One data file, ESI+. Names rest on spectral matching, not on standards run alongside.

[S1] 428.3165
peak_list = [(90.0548, 100, "C3H8NO2+"), (201.1641, 34, "C15H21+"), (339.2697, 30, "C24H35O+ (loss of C3H7NO2)"), (321.2589, 30, "C24H33+"), (215.1800, 29, "C16H23+"), (172.0972, 29, "C8H14NO3+"), (175.1485, 25, "C13H19+"), (428.3176, 23, "C27H42NO3+ (precursor)"), (161.1326, 22, "C12H17+"), (81.0697, 18, "C6H9+"), (177.1278, 18, "C12H17O+"), (149.1326, 17, "C11H17+"), (107.0854, 17, "C8H11+"), (135.1169, 16, "C10H15+"), (159.1169, 16, "C12H15+"), (133.1013, 16, "C10H13+"), (147.1169, 16, "C11H15+"), (95.0855, 15, "C7H11+"), (186.1490, 15, "C10H20NO2+"), (189.1642, 14, "C14H21+"), (121.1012, 14, "C9H13+"), (119.0854, 12, "C9H11+"), (163.1118, 12, "C11H15O+"), (145.1013, 11, "C11H13+"), (211.1487, 10, "C16H19+"), (109.1011, 10, "C8H13+"), (225.1646, 10, "C17H21+"), (93.0698, 10, "C7H9+"), (213.1644, 9, "C16H21+"), (187.1483, 9, "C14H19+"), (173.1327, 9, "C13H17+"), (199.1487, 9, "C15H19+"), (185.1327, 9, "C14H17+"), (105.0698, 9, "C8H9+"), (175.1122, 8, "C12H15O+"), (257.1906, 8, "C18H25O+")]
What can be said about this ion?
Ion formula C27H42NO3+; adduct and structure open. Likely class: Steroids and steroid derivatives. (p = 1.00). RT = 548 s

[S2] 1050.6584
peak_list = [(463.2925, 100, "C24H47O4S2+"), (481.3030, 67, "C24H49O5S2+"), (401.3461, 43, "C24H49O2S+"), (383.3359, 37, "C24H47OS+"), (454.3882, 10, "C27H52NO4+"), (534.3495, 8), (517.3225, 7, "C23H49O12+"), (365.3283, 7), (255.2139, 6, "C16H31S+"), (564.2935, 6), (748.1396, 6), (145.1018, 4), (104.8754, 3)]
What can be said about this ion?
C54H100NO14S2+; most likely C27H48O7S as [2M+NH4]+. No structure assigned. Likely class: Steroids and steroid derivatives. This ion alone may not settle the call. (p = 0.92). RT = 551 s

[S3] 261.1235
peak_list = [(120.0808, 100, "C8H10N+"), (86.0600, 34, "C4H8NO+"), (68.0494, 21, "C4H6N+"), (114.0550, 15, "C5H8NO2+"), (70.0650, 6, "C4H8N+"), (261.1248, 5, "C14H17N2O3+ (precursor)"), (170.0691, 4), (187.1235, 3)]
What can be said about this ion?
C14H17N2O3+; most likely C14H16N2O3 as [M+H]+. No structure assigned. Likely class: Carboxylic acids and derivatives. (p = 0.92). RT = 544 s.
Structure candidates for C14H16N2O3 [M+H]+, most likely first: cyclo(Phe-4-Hyp), O=C1C(Cc2ccccc2)N=C(O)C2CC(O)CN12 (30%); cyclo(tyrosyl-prolyl), O=C1NC(Cc2ccc(O)cc2)C(=O)N2CCCC12 (27%); cyclo(-L-Phe-D-6-Hyp), O=C1C(Cc2ccccc2)N=C(O)C2(O)CCCN12 (9%); O=C1NC(Cc2ccccc2)C(=O)N2CCC(O)C12 (3%); not listed (31%)

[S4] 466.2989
peak_list = [(126.0219, 100, "C2H8NO3S+"), (341.2841, 31, "C24H37O+"), (323.2737, 29, "C24H35+"), (466.2985, 28, "C26H44NO4S+ (precursor)"), (135.1169, 17, "C10H15+"), (208.0641, 15, "C7H14NO4S+"), (149.1326, 15, "C11H17+"), (121.1011, 12, "C9H13+"), (81.0698, 12, "C6H9+"), (95.0855, 11, "C7H11+"), (177.1276, 10, "C12H17O+"), (109.1011, 10, "C8H13+"), (163.1483, 10, "C12H19+"), (189.1639, 7, "C14H21+"), (107.0855, 7, "C8H11+"), (302.1427, 7, "C14H24NO4S+"), (203.1797, 6, "C15H23+"), (159.1170, 6, "C12H15+"), (213.1640, 6, "C16H21+"), (177.1640, 6, "C13H21+"), (147.1168, 6, "C11H15+"), (191.1431, 6, "C13H19O+"), (161.1325, 6, "C12H17+"), (227.1798, 5, "C17H23+"), (187.1483, 5, "C14H19+"), (222.0797, 5, "C8H16NO4S+"), (217.1954, 5, "C16H25+"), (276.1268, 5, "C12H22NO4S+"), (290.1425, 5, "C13H24NO4S+"), (175.1483, 5, "C13H19+"), (145.1012, 4, "C11H13+"), (241.1953, 4, "C18H25+"), (133.1011, 4, "C10H13+"), (93.0698, 4, "C7H9+"), (205.1590, 4), (173.1327, 4)]
What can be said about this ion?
Ion formula C26H44NO4S+; adduct and structure open. Likely class: Steroids and steroid derivatives. (p = 1.00). RT = 550 s

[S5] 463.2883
peak_list = [(463.2877, 100, "C27H43O4S+ (precursor)"), (365.3205, 79, "C27H41+ (loss of H2O4S)"), (383.3315, 57, "C27H43O+ (loss of SO3)"), (213.1641, 50, "C16H21+"), (95.0855, 49, "C7H11+"), (147.1169, 44, "C11H15+"), (159.1169, 44, "C12H15+"), (81.0698, 42, "C6H9+"), (255.2109, 41, "C19H27+"), (403.2677, 41, "C25H39O2S+ (loss of C2H4O2)"), (107.0855, 40, "C8H11+"), (145.1012, 40, "C11H13+"), (227.1797, 37, "C17H23+"), (241.1953, 34, "C18H25+"), (109.1012, 34, "C8H13+"), (105.0699, 32, "C8H9+"), (133.1012, 32, "C10H13+"), (119.0855, 31, "C9H11+"), (161.1326, 29, "C12H17+"), (215.1797, 28, "C16H23+"), (121.1012, 27, "C9H13+"), (199.1483, 26, "C15H19+"), (173.1327, 25, "C13H17+"), (93.0698, 22, "C7H9+"), (201.1639, 21, "C15H21+"), (69.0698, 21, "C5H9+"), (131.0855, 19, "C10H11+"), (187.1482, 19, "C14H19+"), (135.1169, 18, "C10H15+"), (171.1171, 15, "C13H15+"), (149.1326, 15, "C11H17+"), (157.1013, 15, "C12H13+"), (185.1326, 14, "C14H17+"), (175.1484, 14, "C13H19+"), (123.1169, 13, "C9H15+"), (143.0856, 12, "C11H11+")]
What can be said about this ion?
C27H43O4S+; most likely C27H46O6S as [M+H-2H2O]+. No structure assigned. Likely class: Steroids and steroid derivatives. (p = 0.90). RT = 550 s

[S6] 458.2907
peak_list = [(398.2689, 100, "C25H36NO3+ (loss of C2H4O2)"), (98.0600, 84, "C5H8NO+"), (154.0862, 49, "C8H12NO2+"), (128.1069, 48, "C7H14NO+"), (109.0648, 37, "C7H9O+"), (110.0964, 36, "C7H12N+"), (185.1326, 28, "C14H17+"), (157.1012, 26, "C12H13+"), (159.1169, 26, "C12H15+"), (225.1640, 23, "C17H21+"), (145.1012, 22, "C11H13+"), (171.1170, 21, "C13H15+"), (180.1384, 21, "C11H18NO+"), (380.2585, 18, "C25H34NO2+ (loss of C2H6O3)"), (131.0855, 16, "C10H11+"), (99.0440, 15, "C5H7O2+"), (119.0855, 15, "C9H11+"), (183.1169, 14, "C14H15+"), (133.1012, 14, "C10H13+"), (107.0855, 12, "C8H11+"), (143.0855, 12, "C11H11+"), (208.1332, 12, "C12H18NO2+"), (199.1481, 12, "C15H19+"), (95.0855, 12, "C7H11+"), (175.1119, 11, "C12H15O+"), (173.1326, 10, "C13H17+"), (147.1168, 10, "C11H15+"), (69.0698, 10, "C5H9+"), (283.2060, 10, "C20H27O+"), (81.0698, 9, "C6H9+"), (169.1012, 9, "C13H13+"), (105.0699, 9, "C8H9+"), (93.0698, 9, "C7H9+"), (268.1547, 9, "C14H22NO4+"), (189.1275, 8, "C13H17O+"), (74.0600, 8, "C3H8NO+")]
What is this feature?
Ion formula C27H40NO5+; adduct and structure open. (p = 1.00). RT = 544 s

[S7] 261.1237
peak_list = [(120.0809, 100, "C8H10N+"), (86.0600, 35, "C4H8NO+"), (68.0494, 22, "C4H6N+"), (114.0551, 15, "C5H8NO2+"), (70.0651, 5, "C4H8N+"), (170.0692, 4), (261.1247, 4, "C14H17N2O3+ (precursor)"), (91.0542, 3), (187.1237, 3)]
Best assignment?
C14H17N2O3+; most likely C14H16N2O3 as [M+H]+. No structure assigned. Likely class: Carboxylic acids and derivatives. (p = 0.91). RT = 551 s.
Structure candidates for C14H16N2O3 [M+H]+, most likely first: cyclo(Phe-4-Hyp), O=C1C(Cc2ccccc2)N=C(O)C2CC(O)CN12 (30%); cyclo(tyrosyl-prolyl), O=C1NC(Cc2ccc(O)cc2)C(=O)N2CCCC12 (27%); cyclo(-L-Phe-D-6-Hyp), O=C1C(Cc2ccccc2)N=C(O)C2(O)CCCN12 (9%); O=C1NC(Cc2ccccc2)C(=O)N2CCC(O)C12 (3%); not listed (31%)

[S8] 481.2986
peak_list = [(383.3318, 100, "C27H43O+ (loss of H2O4S)"), (463.2879, 83, "C27H43O4S+ (loss of H2O)"), (365.3207, 78), (215.1797, 39, "C16H23+"), (95.0855, 39, "C7H11+"), (213.1641, 36, "C16H21+"), (81.0698, 35, "C6H9+"), (109.1012, 33, "C8H13+"), (401.3422, 33, "C27H45O2+ (loss of SO3)"), (255.2111, 32, "C19H27+"), (227.1799, 29, "C17H23+"), (159.1170, 28, "C12H15+"), (147.1169, 28, "C11H15+"), (145.1013, 27, "C11H13+"), (107.0855, 25, "C8H11+"), (199.1483, 23, "C15H19+"), (241.1954, 23, "C18H25+"), (201.1640, 23, "C15H21+"), (133.1013, 22, "C10H13+"), (121.1012, 22, "C9H13+"), (161.1326, 21, "C12H17+"), (135.1169, 21, "C10H15+"), (105.0699, 20, "C8H9+"), (203.1797, 20, "C15H23+"), (119.0856, 19, "C9H11+"), (173.1327, 16, "C13H17+"), (93.0699, 16, "C7H9+"), (149.1326, 15, "C11H17+"), (175.1483, 13, "C13H19+"), (189.1641, 13, "C14H21+"), (69.0698, 13, "C5H9+"), (187.1483, 12, "C14H19+"), (229.1956, 12, "C17H25+"), (163.1483, 12, "C12H19+"), (171.1172, 11, "C13H15+"), (123.1169, 11, "C9H15+")]
What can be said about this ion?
Ion formula C27H45O5S+; adduct and structure open. Likely class: Steroids and steroid derivatives. (p = 0.97). RT = 551 s

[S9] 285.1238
peak_list = [(267.1131, 100, "C16H15N2O2+ (loss of H2O)"), (144.0441, 79, "C9H6NO+"), (124.0753, 23, "C7H10NO+"), (211.0503, 21, "C12H7N2O2+ (loss of C4H10O)"), (285.1234, 19, "C16H17N2O3+ (precursor)"), (224.0586, 17, "C13H8N2O2+•"), (130.0647, 15, "C9H8N+"), (131.0683, 13), (157.1007, 12, "C12H13+"), (81.0695, 12, "C6H9+"), (119.0850, 9, "C9H11+"), (143.0854, 9, "C11H11+"), (57.0696, 9, "C4H9+"), (211.1226, 8, "C14H15N2+ (loss of C2H2O3)"), (95.0852, 8, "C7H11+"), (183.1167, 8, "C14H15+"), (69.0696, 8, "C5H9+"), (183.0548, 8, "C11H7N2O+"), (93.0697, 8, "C7H9+"), (145.1006, 8, "C11H13+"), (225.1629, 7), (199.0498, 7, "C11H7N2O2+ (loss of C5H10O)"), (159.1167, 7, "C12H15+"), (133.1006, 7, "C10H13+"), (239.1171, 7, "C15H15N2O+ (loss of CH2O2)"), (131.0854, 7, "C10H11+"), (105.0701, 6, "C8H9+"), (155.0855, 6, "C12H11+"), (110.0710, 6), (171.1177, 6, "C13H15+"), (185.1321, 6, "C14H17+ (loss of C2N2O3)"), (107.0851, 5, "C8H11+"), (169.1004, 5, "C13H13+"), (67.0541, 4, "C5H7+"), (91.0543, 4), (96.0802, 4)]
What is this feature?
Ion formula C16H17N2O3+; adduct and structure open. (p = 1.00). RT = 557 s

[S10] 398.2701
peak_list = [(98.0601, 100, "C5H8NO+"), (398.2693, 84, "C25H36NO3+ (precursor)"), (109.0649, 40, "C7H9O+"), (145.1014, 39, "C11H13+"), (154.0865, 38, "C8H12NO2+"), (110.0965, 37, "C7H12N+"), (159.1171, 36, "C12H15+"), (157.1014, 34, "C12H13+"), (185.1329, 32, "C14H17+"), (119.0857, 26, "C9H11+"), (171.1172, 25, "C13H15+"), (131.0856, 24, "C10H11+"), (143.0857, 21, "C11H11+"), (133.1013, 20, "C10H13+"), (128.1072, 20, "C7H14NO+"), (180.1387, 20, "C11H18NO+"), (175.1121, 19, "C12H15O+"), (107.0857, 18, "C8H11+"), (105.0701, 18, "C8H9+"), (95.0856, 17, "C7H11+"), (93.0700, 16, "C7H9+"), (147.1171, 16, "C11H15+"), (225.1643, 16, "C17H21+"), (81.0700, 16, "C6H9+"), (183.1172, 15, "C14H15+"), (69.0699, 14, "C5H9+"), (270.1860, 13, "C18H24NO+"), (150.0917, 13, "C9H12NO+"), (208.1333, 12, "C12H18NO2+"), (121.1013, 11, "C9H13+"), (173.1329, 11, "C13H17+"), (169.1015, 11, "C13H13+"), (136.0759, 11, "C8H10NO+"), (204.1388, 11, "C13H18NO+"), (81.0336, 11, "C5H5O+"), (222.1494, 10, "C13H20NO2+")]
What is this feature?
Best ion formula, uncertain: C25H36NO3+. (p = 0.59). RT = 544 s

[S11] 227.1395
peak_list = [(86.0963, 100, "C5H12N+"), (86.0600, 75, "C4H8NO+"), (68.0494, 50, "C4H6N+"), (114.0550, 16, "C5H8NO2+"), (227.1395, 14, "C11H19N2O3+ (precursor)"), (70.0651, 11, "C4H8N+"), (153.1387, 9, "C9H17N2+ (loss of C2H2O3)"), (136.1122, 6, "C9H14N+ (loss of C2H5NO3)"), (114.0914, 6, "C6H12NO+"), (72.0444, 6, "C3H6NO+"), (181.1338, 6, "C10H17N2O+ (loss of CH2O2)"), (124.1121, 4, "C8H14N+")]
Identity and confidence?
Formula C11H18N2O3, ion [M+H]+. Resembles cyclo(L-Leu-L-4-Hyp) (CC(C)CC1NC(=O)C2CC(O)CN2C1=O) but not peak for peak; possibly an isomer. Belongs to Carboxylic acids and derivatives. RT = 546 s

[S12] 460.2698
peak_list = [(400.2487, 100, "C24H34NO4+ (loss of C2H4O2)"), (98.0601, 61, "C5H8NO+"), (154.0864, 43, "C8H12NO2+"), (208.1335, 37, "C12H18NO2+"), (145.1013, 28, "C11H13+"), (128.1071, 23, "C7H14NO+"), (110.0964, 23, "C7H12N+"), (185.1328, 20, "C14H17+"), (159.1171, 18, "C12H15+"), (382.2386, 17, "C24H32NO3+ (loss of C2H6O3)"), (171.1171, 13, "C13H15+"), (180.1386, 13, "C11H18NO+"), (99.0441, 12, "C5H7O2+"), (107.0856, 11, "C8H11+"), (157.1013, 11, "C12H13+"), (119.0856, 11, "C9H11+"), (285.1855, 11, "C19H25O2+"), (159.0806, 10, "C11H11O+"), (95.0855, 9, "C7H11+"), (173.0963, 9, "C12H13O+"), (133.1013, 9, "C10H13+"), (147.1170, 9, "C11H15+"), (267.1749, 9, "C19H23O+"), (161.0964, 9, "C11H13O+"), (93.0699, 8, "C7H9+"), (136.0758, 8, "C8H10NO+"), (105.0700, 8, "C8H9+"), (268.1548, 8, "C14H22NO4+"), (81.0699, 7, "C6H9+"), (356.2583, 7, "C23H34NO2+"), (81.0335, 6, "C5H5O+"), (131.0856, 6, "C10H11+"), (69.0699, 6, "C5H9+"), (199.1483, 6, "C15H19+"), (227.1434, 6, "C16H19O+"), (185.0962, 5, "C13H13O+")]
What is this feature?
Ion formula C26H38NO6+; adduct and structure open. (p = 1.00). RT = 545 s

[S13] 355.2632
peak_list = [(355.2642, 100, "C24H35O2+ (precursor)"), (147.1169, 92, "C11H15+"), (145.1013, 90, "C11H13+"), (95.0854, 86, "C7H11+"), (107.0854, 85, "C8H11+"), (159.1170, 81, "C12H15+"), (81.0698, 80, "C6H9+"), (105.0698, 74, "C8H9+"), (119.0855, 74, "C9H11+"), (133.1013, 73, "C10H13+"), (213.1644, 66, "C16H21+"), (93.0697, 65, "C7H9+"), (161.1326, 61, "C12H17+"), (109.1011, 60, "C8H13+"), (121.1012, 57, "C9H13+"), (199.1485, 54, "C15H19+"), (173.1328, 51, "C13H17+"), (135.1169, 50, "C10H15+"), (227.1800, 43, "C17H23+"), (131.0856, 43, "C10H11+"), (171.1171, 38, "C13H15+"), (175.1484, 38, "C13H19+"), (67.0541, 37, "C5H7+"), (185.1329, 37, "C14H17+"), (215.1798, 35, "C16H23+"), (149.1326, 34, "C11H17+"), (79.0541, 33, "C6H7+"), (187.1483, 33, "C14H19+"), (201.1642, 32, "C15H21+"), (99.0803, 31, "C6H11O+"), (241.1957, 31, "C18H25+"), (157.1014, 30, "C12H13+"), (83.0854, 30, "C6H11+"), (255.2112, 26, "C19H27+"), (101.0596, 25, "C5H9O2+"), (91.0541, 25, "C7H7+")]
Which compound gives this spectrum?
Ion formula C24H35O2+; adduct and structure open. Likely class: Steroids and steroid derivatives. (p = 1.00). RT = 554 s

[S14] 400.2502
peak_list = [(400.2482, 100, "C24H34NO4+ (precursor)"), (98.0601, 64, "C5H8NO+"), (208.1334, 54, "C12H18NO2+"), (145.1013, 27, "C11H13+"), (154.0864, 24, "C8H12NO2+"), (159.1170, 12, "C12H15+"), (105.0700, 12, "C8H9+"), (99.0441, 12, "C5H7O2+"), (107.0855, 11, "C8H11+"), (110.0965, 11, "C7H12N+"), (119.0856, 11, "C9H11+"), (157.1013, 10, "C12H13+"), (150.0915, 10, "C9H12NO+"), (185.1327, 9, "C14H17+"), (95.0855, 9, "C7H11+"), (180.1385, 8, "C11H18NO+"), (111.0441, 8, "C6H7O2+"), (136.0758, 8, "C8H10NO+"), (171.1170, 8, "C13H15+"), (93.0699, 8, "C7H9+"), (173.0965, 8, "C12H13O+"), (131.0856, 8, "C10H11+"), (147.1170, 8, "C11H15+"), (133.1012, 7, "C10H13+"), (81.0699, 7, "C6H9+"), (81.0336, 7, "C5H5O+"), (161.0961, 7, "C11H13O+"), (83.0492, 7, "C5H7O+"), (128.1070, 6, "C7H14NO+"), (121.0650, 6, "C8H9O+"), (111.0804, 5, "C7H11O+"), (121.1012, 5, "C9H13+"), (159.0808, 5, "C11H11O+"), (164.1073, 5, "C10H14NO+"), (190.1229, 5, "C12H16NO+"), (109.0648, 4, "C7H9O+")]
Which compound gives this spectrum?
Ion formula C24H34NO4+; adduct and structure open. (p = 0.95). RT = 544 s.
Structure candidates for C24H35NO5 [M+H-H2O]+, most likely first: CC(C=CC1CC(C)=CC(=O)O1)=CCC1OC(C)C(NC(=O)C=CC(C)O)CC1C (in silico) (13%); CC(C=C=C1CC2(CCO1)CO2)=CCC1OC(C)C(NC(=O)C=CC(C)O)CC1C (7%); not listed (80%)

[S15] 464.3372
peak_list = [(90.0546, 100, "C3H8NO2+"), (428.3163, 100, "C27H42NO3+ (loss of 2 H2O)"), (339.2683, 85, "C24H35O+"), (321.2578, 57, "C24H33+"), (215.1793, 37, "C16H23+"), (172.0966, 30, "C8H14NO3+"), (135.1165, 26, "C10H15+"), (211.1481, 21, "C16H19+"), (161.1321, 20, "C12H17+"), (229.1588, 20, "C16H21O+"), (201.1635, 16, "C15H21+"), (107.0852, 15, "C8H11+"), (147.1165, 15, "C11H15+"), (149.1321, 14, "C11H17+"), (227.1796, 13, "C17H23+"), (225.1637, 13, "C17H21+"), (81.0695, 13, "C6H9+"), (229.1949, 13, "C17H25+"), (199.1481, 13, "C15H19+"), (121.1009, 12, "C9H13+"), (213.1637, 12, "C16H21+"), (243.1746, 11, "C17H23O+"), (159.1163, 11, "C12H15+"), (177.1272, 11, "C12H17O+"), (175.1479, 11, "C13H19+"), (203.1428, 11, "C14H19O+"), (203.1791, 11, "C15H23+"), (239.1795, 11, "C18H23+"), (95.0851, 10, "C7H11+"), (133.1009, 10, "C10H13+"), (187.1478, 10, "C14H19+"), (119.0851, 9, "C9H11+"), (109.1008, 9, "C8H13+"), (189.1634, 9, "C14H21+"), (243.2104, 8, "C18H27+"), (231.1742, 8)]
What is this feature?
[M+H]+, C27H45NO5, CC(NC(=O)CCC(C)C1CCC2C3CCC4CC(O)CCC4(C)C3CC(O)C12C)C(=O)O, Ala-DCA [level 2] Alternative with the same formula: Alanine conjugated chenodeoxycholic acid (CC(NC(=O)CCC(C)C1CCC2C3C(O)CC4CC(O)CCC4(C)C3CCC12C)C(=O)O). RT = 543 s

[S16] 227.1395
peak_list = [(86.0963, 100, "C5H12N+"), (86.0599, 78, "C4H8NO+"), (68.0494, 51, "C4H6N+"), (114.0549, 19, "C5H8NO2+"), (227.1392, 15, "C11H19N2O3+ (precursor)"), (70.0650, 11, "C4H8N+"), (153.1385, 9, "C9H17N2+ (loss of C2H2O3)"), (114.0912, 7, "C6H12NO+"), (72.0443, 6, "C3H6NO+"), (136.1120, 6, "C9H14N+ (loss of C2H5NO3)"), (181.1336, 5, "C10H17N2O+ (loss of CH2O2)"), (124.1120, 4, "C8H14N+"), (199.1443, 3, "C10H19N2O2+ (loss of CO)")]
Which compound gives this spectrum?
cyclo(L-Leu-L-4-Hyp), C11H18N2O3, [M+H]+, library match (level 2). SMILES CC(C)CC1NC(=O)C2CC(O)CN2C1=O Stereochemistry is not determined. Belongs to Carboxylic acids and derivatives. RT = 553 s

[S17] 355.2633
peak_list = [(145.1013, 100, "C11H13+"), (309.2584, 46, "C23H33+ (loss of CH2O2)"), (355.2635, 42, "C24H35O2+ (precursor)"), (149.1327, 35, "C11H17+"), (159.1171, 27, "C12H15+"), (213.1641, 25, "C16H21+"), (81.0699, 24, "C6H9+"), (147.1170, 24, "C11H15+"), (199.1483, 23, "C15H19+"), (95.0856, 23, "C7H11+"), (105.0699, 23, "C8H9+"), (107.0856, 22, "C8H11+"), (133.1013, 20, "C10H13+"), (93.0699, 18, "C7H9+"), (119.0856, 18, "C9H11+"), (109.1012, 16, "C8H13+"), (121.1013, 16, "C9H13+"), (227.1626, 16), (161.1326, 15, "C12H17+"), (131.0856, 15, "C10H11+"), (185.1327, 14, "C14H17+"), (135.1169, 13, "C10H15+"), (73.0648, 12, "C4H9O+"), (173.1327, 12, "C13H17+"), (201.1640, 12, "C15H21+"), (226.1595, 11), (215.1798, 11, "C16H23+"), (67.0543, 10, "C5H7+"), (157.1013, 10, "C12H13+"), (227.1813, 9), (171.1173, 9, "C13H15+"), (245.1541, 8, "C16H21O2+"), (79.0543, 8, "C6H7+"), (83.0855, 7, "C6H11+"), (91.0544, 7, "C7H7+"), (187.1485, 7, "C14H19+")]
Best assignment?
Ion formula C24H35O2+; adduct and structure open. Likely class: Steroids and steroid derivatives. Possibly formed in the source. (p = 1.00). RT = 545 s

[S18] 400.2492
peak_list = [(98.0599, 100, "C5H8NO+"), (400.2506, 85, "C24H34NO4+ (precursor)"), (208.1337, 62, "C12H18NO2+"), (145.1013, 51, "C11H13+"), (154.0864, 37, "C8H12NO2+"), (105.0698, 29, "C8H9+"), (119.0855, 27, "C9H11+"), (81.0699, 27, "C6H9+"), (99.0439, 26, "C5H7O2+"), (95.0853, 23, "C7H11+"), (107.0854, 23, "C8H11+"), (93.0698, 23, "C7H9+"), (150.0916, 21, "C9H12NO+"), (159.1170, 21, "C12H15+"), (171.1173, 20, "C13H15+"), (382.2855, 18), (180.1387, 17, "C11H18NO+"), (185.1334, 17, "C14H17+"), (157.1014, 17, "C12H13+"), (133.1013, 17, "C10H13+"), (147.1167, 16, "C11H15+"), (131.0854, 15, "C10H11+"), (110.0964, 15, "C7H12N+"), (121.1010, 14, "C9H13+"), (111.0802, 13, "C7H11O+"), (81.0334, 13, "C5H5O+"), (69.0697, 12, "C5H9+"), (79.0540, 12, "C6H7+"), (173.0966, 12, "C12H13O+"), (136.0759, 11, "C8H10NO+"), (161.0961, 11, "C11H13O+"), (84.0807, 11, "C5H10N+"), (86.0962, 10, "C5H12N+"), (143.0859, 10, "C11H11+"), (121.0650, 10, "C8H9O+"), (109.1012, 10, "C8H13+")]
What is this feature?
Ion formula C24H34NO4+; adduct and structure open. (p = 0.95). RT = 552 s.
Structure candidates for C24H35NO5 [M+H-H2O]+, most likely first: CC(C=CC1CC(C)=CC(=O)O1)=CCC1OC(C)C(NC(=O)C=CC(C)O)CC1C (in silico) (13%); CC(C=C=C1CC2(CCO1)CO2)=CCC1OC(C)C(NC(=O)C=CC(C)O)CC1C (7%); not listed (80%)

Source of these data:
Sample origin: Burkholderia
MS platform: Orbitrap ID-X
Extract: butanol
Method: Orbitrap ID-X LC-MS/MS
Medium: 2S4G
Title: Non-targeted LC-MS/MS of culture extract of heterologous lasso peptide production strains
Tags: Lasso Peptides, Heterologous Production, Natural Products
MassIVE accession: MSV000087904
